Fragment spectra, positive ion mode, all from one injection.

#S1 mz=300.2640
300.2641:100[precursor] 128.1071:72[C7H14NO+ (loss of C9H20N2O)] 142.1228:55[C8H16NO+ (loss of C8H18N2O)] 156.1382:7[C9H18NO+ (loss of C7H16N2O)] 100.0758:3[C5H10NO+] 283.2376:3 72.0811:2 129.1103:2 143.1264:2
Annotation: Composition C16H34N3O2+; not identified further. Estimated probability 0.92. RT = 155 s

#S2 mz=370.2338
370.2339:100[precursor] 110.0713:44[C5H8N3+] 324.2278:26[C17H30N3O3+ (loss of CH2O2)] 156.0773:25[C6H10N3O2+] 86.0967:6[C5H12N+] 95.0604:5[C5H7N2+] 124.0755:5[C7H10NO+] 368.4070:4 327.2196:4 89.0598:4 178.9460:4 171.0348:3 310.8184:3 61.9014:3
Annotation: Best ion formula, uncertain: C18H32N3O5+. Estimated probability 0.84. RT = 154 s

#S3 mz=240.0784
223.0523:100[C12H12ClO2+ (loss of NH3)] 240.0788:99[precursor] 205.0418:95[C12H10ClO+ (loss of H2O + NH3)] 177.0466:77[C11H10Cl+ (loss of CH5NO2)] 216.9160:36 217.9600:36 136.9047:35 179.0261:26[C10H8ClO+ (loss of C2H7NO)] 163.0313:26[C10H8Cl+ (loss of C2H7NO2)] 194.9434:25 89.0599:24 111.0442:22[C6H7O2+ (loss of C6H8ClN)] 188.9221:10 206.0458:9 133.0863:9 222.0687:8[C12H13ClNO+ (loss of H2O)] 195.1232:8 154.9152:7 155.9725:6 142.0778:6 97.0205:6 84.9595:6 87.0443:5[C4H7O2+ (loss of C8H8ClN)] 216.8925:5 65.9975:5[C3NO+ (loss of C9H15ClO)]
Annotation: Composition C12H15ClNO2+; not identified further. Estimated probability 1.00. RT = 63 s

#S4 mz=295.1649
136.0759:100[C8H10NO+ (loss of C7H13NO3)] 244.8850:36 272.8807:32 216.8909:21 86.0966:18[C5H12N+] 244.8621:6 253.8782:6 272.8547:5 234.9028:5 119.0494:5[C8H7O+ (loss of C7H16N2O3)] 137.0801:5 215.8960:4 248.8497:4 194.8506:3 251.8343:3 167.9772:3 249.1610:3
Annotation: C15H23N2O4+; most likely C15H22N2O4 as [M+H]+. No structure assigned. Class: Carboxylic acids and derivatives. Estimated probability 0.97. RT = 76 s.
Structure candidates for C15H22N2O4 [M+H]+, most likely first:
H-Tyr-Leu-OH, CC(C)CC(NC(=O)C(N)Cc1ccc(O)cc1)C(=O)O, p=6%
H-Tyr-Ile-OH, CCC(C)C(NC(=O)C(N)Cc1ccc(O)cc1)C(=O)O, p=5%
none of these, p=89%

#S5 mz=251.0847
251.0851:100[precursor] 197.0745:62[C9H13N2OS+ (loss of C3H2O)] 148.0758:18[C9H10NO+ (loss of C3H5NOS)] 228.9166:7 55.0185:6[C3H3O+ (loss of C9H12N2OS)] 226.9243:5 104.0164:5[C3H6NOS+ (loss of C9H9NO)] 84.9600:4 210.9509:4 196.8332:3
Annotation: Composition C12H15N2O2S+; not identified further. Estimated probability 0.99. RT = 148 s

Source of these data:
Source: Mus musculus
MS platform: Q Exactive
Preparation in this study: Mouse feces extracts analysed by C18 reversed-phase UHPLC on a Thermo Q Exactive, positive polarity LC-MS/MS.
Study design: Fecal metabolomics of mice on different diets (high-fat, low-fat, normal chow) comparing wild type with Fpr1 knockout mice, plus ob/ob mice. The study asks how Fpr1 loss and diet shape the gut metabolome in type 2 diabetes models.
Material: feces
Genotype: wild type
Medium: high-fat diet
Study: SEED - Fpr1
MassIVE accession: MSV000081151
